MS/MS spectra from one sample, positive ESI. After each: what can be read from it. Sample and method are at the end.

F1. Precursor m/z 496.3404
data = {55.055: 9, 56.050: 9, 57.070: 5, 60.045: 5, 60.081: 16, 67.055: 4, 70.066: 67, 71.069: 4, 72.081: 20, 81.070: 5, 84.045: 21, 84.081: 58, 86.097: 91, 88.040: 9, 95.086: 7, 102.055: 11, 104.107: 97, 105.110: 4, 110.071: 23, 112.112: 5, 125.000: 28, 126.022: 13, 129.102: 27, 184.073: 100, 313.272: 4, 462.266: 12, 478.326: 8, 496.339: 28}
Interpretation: Fragments are those of a lysophosphatidylcholine. Mass fits LPC 16:0, C24H50NO7P, as [M+H]+. Eluted at 6.0 min.
Peaks:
  55.055: C4H7+
  56.050: C3H6N+
  57.070: C4H9+
  60.045: C2H6NO+
  60.081: C3H10N+
  67.055: C5H7+
  70.066: C4H8N+
  72.081: C4H10N+
  81.070: C6H9+
  84.045: C4H6NO+
  84.081: C5H10N+
  86.097: C5H12N+
  88.040: C3H6NO2+
  95.086: C7H11+
  102.055: C4H8NO2+
  104.107: C5H14NO+
  112.112: C7H14N+
  125.000: C2H6O4P+
  184.073: C5H15NO4P+
  496.339: precursor

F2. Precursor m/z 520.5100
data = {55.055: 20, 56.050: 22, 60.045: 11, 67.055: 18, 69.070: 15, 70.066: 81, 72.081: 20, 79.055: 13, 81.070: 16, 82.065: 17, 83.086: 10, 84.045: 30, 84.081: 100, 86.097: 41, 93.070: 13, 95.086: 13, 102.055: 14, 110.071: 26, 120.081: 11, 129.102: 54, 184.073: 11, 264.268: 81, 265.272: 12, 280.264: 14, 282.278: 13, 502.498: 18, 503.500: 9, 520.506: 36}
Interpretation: [M+H-H2O]+ of Cer 18:1;O2/16:0, C34H67NO3 (rule-based lipid annotation). Eluted at 6.0 min.
Peaks:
  55.055: C4H7+
  56.050: C3H6N+
  60.045: C2H6NO+
  67.055: C5H7+
  69.070: C5H9+
  70.066: C4H8N+
  72.081: C4H10N+
  79.055: C6H7+
  81.070: C6H9+
  82.065: C5H8N+
  83.086: C6H11+
  84.045: C4H6NO+
  84.081: C5H10N+
  93.070: C7H9+
  95.086: C7H11+
  102.055: C4H8NO2+
  120.081: C8H10N+
  264.268: C18H34N+
  280.264: C18H34NO+
  502.498: C34H64NO+ (loss of H2O)
  520.506: precursor

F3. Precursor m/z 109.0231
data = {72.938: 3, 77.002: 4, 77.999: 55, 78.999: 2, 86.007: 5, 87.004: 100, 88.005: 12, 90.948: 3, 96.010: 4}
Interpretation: Unknown. Eluted at 6.1 min.

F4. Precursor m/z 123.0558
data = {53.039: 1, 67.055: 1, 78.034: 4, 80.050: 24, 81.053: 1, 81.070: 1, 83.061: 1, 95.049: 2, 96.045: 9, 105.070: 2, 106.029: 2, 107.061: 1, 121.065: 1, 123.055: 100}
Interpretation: C6H6N2O, seen as [M+H]+. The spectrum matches Nicotinamide, NC(=O)c1cccnc1 (MSI level 2). Eluted at 6.1 min.
Peaks:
  53.039: C4H5+ (loss of C2H2N2O)
  78.034: C5H4N+ (loss of CH3NO)
  80.050: C5H6N+ (loss of HNCO)
  96.045: C5H6NO+ (loss of HCN)
  106.029: C6H4NO+ (loss of NH3)
  123.055: precursor

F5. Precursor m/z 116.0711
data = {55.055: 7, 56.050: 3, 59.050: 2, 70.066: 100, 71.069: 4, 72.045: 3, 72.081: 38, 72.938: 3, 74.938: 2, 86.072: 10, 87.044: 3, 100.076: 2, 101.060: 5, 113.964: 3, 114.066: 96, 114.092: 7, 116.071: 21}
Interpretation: Ion C5H10NO2+, likely [M+H]+ of C5H9NO2; structure open. Likely class: Carboxylic acids and derivatives. Eluted at 6.1 min.
Ranked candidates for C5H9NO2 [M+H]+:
  Proline, O=C(O)C1CCCN1 (48%)
  2-imino-3-methylbutanoic acid, CC(C)C(=N)C(=O)O (4%)
  2-(prop-1-enylamino)acetic acid, CC=CNCC(=O)O (3%)
  none of these (45%)
Peaks:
  55.055: C4H7+ (loss of CH3NO2)
  70.066: C4H8N+ (loss of CH2O2)
  72.081: C4H10N+ (loss of CO2)
  116.071: precursor

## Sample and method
Sample origin: Mus musculus
Acquired on: Q Exactive Plus
Run details: intestine segment position: C; material: large intestine tissue; treatment: benznidazole; time: 10 days of treatment; health: acute Chagas disease (T. cruzi infected)
Dataset: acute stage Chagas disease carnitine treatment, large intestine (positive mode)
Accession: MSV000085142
